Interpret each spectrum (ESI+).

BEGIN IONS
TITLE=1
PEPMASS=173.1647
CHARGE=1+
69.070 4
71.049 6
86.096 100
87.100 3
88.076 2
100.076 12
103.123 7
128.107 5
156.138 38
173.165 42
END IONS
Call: C9H21N2O+; most likely C9H20N2O as [M+H]+. No structure assigned. Confidence 0.99. Retention time: 28 s.
Peak assignments: m/z 71.049 C4H7O+ | m/z 86.096 C5H12N+ | m/z 100.076 C5H10NO+ | m/z 103.123 C5H15N2+ | m/z 128.107 C7H14NO+ | m/z 156.138 C9H18NO+ | m/z 173.165 precursor
Possible structures for C9H20N2O [M+H]+ (probability): N-(5-aminopentyl)butanamide, CCCC(=O)NCCCCCN (in silico) 0.11 | N-(5-aminopentyl)-2-methylpropanamide, CC(C)C(=O)NCCCCCN 0.05 | not listed 0.84

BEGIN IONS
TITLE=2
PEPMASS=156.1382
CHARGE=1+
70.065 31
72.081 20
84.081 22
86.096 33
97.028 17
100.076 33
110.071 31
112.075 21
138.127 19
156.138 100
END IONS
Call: Composition C9H18NO+; not identified further. Confidence 0.95. Retention time: 29 s.
Peak assignments: m/z 70.065 C4H8N+ | m/z 72.081 C4H10N+ | m/z 84.081 C5H10N+ | m/z 86.096 C5H12N+ | m/z 100.076 C5H10NO+ | m/z 112.075 C6H10NO+ | m/z 138.127 C9H16N+ | m/z 156.138 precursor

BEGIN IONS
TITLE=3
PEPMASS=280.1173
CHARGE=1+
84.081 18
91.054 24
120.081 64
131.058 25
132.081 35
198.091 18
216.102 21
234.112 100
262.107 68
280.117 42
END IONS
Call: Composition C14H18NO5+; not identified further. Class: Carboxylic acids and derivatives. Confidence 0.99. Retention time: 31 s.
Peak assignments: m/z 84.081 C5H10N+ | m/z 91.054 C7H7+ | m/z 120.081 C8H10N+ | m/z 132.081 C9H10N+ | m/z 198.091 C13H12NO+ | m/z 216.102 C13H14NO2+ | m/z 234.112 C13H16NO3+ | m/z 262.107 C14H16NO4+ | m/z 280.117 precursor

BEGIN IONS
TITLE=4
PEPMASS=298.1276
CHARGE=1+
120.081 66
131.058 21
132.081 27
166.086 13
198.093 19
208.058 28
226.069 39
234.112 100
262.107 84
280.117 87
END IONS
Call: C14H20NO6+; most likely C14H19NO6 as [M+H]+. No structure assigned. Confidence 0.94. Retention time: 32 s.
Peak assignments: m/z 120.081 C8H10N+ | m/z 132.081 C9H10N+ | m/z 166.086 C9H12NO2+ | m/z 234.112 C13H16NO3+ | m/z 262.107 C14H16NO4+ | m/z 280.117 C14H18NO5+
Possible structures for C14H19NO6 [M+H]+ (probability): O=C(O)C(Cc1ccccc1)NCC1(O)OCC(O)C1O 0.24 | O=C(O)C(Cc1ccccc1)NCC(=O)C(O)C(O)CO 0.19 | not listed 0.57

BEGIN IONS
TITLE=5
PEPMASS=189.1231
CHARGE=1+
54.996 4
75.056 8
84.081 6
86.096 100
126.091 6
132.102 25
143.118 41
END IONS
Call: C8H17N2O3+; most likely C8H16N2O3 as [M+H]+. No structure assigned. Confidence 0.97. Retention time: 32 s.
Peak assignments: m/z 75.056 C2H7N2O+ | m/z 84.081 C5H10N+ | m/z 86.096 C5H12N+ | m/z 126.091 C7H12NO+ | m/z 132.102 C6H14NO2+ | m/z 143.118 C7H15N2O+
Possible structures for C8H16N2O3 [M+H]+ (probability): Gly-Ile, CCC(C)C(NC(=O)CN)C(=O)O 0.15 | Gly-Leu, CC(C)CC(NC(=O)CN)C(=O)O 0.12 | not listed 0.73

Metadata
Organism or sample type: Rattus
MS platform: Q Exactive
Preparation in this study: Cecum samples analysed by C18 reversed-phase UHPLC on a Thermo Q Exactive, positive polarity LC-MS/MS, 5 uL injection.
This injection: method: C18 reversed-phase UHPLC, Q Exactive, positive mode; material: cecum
Study: SEED - Rat Cecum
Accession: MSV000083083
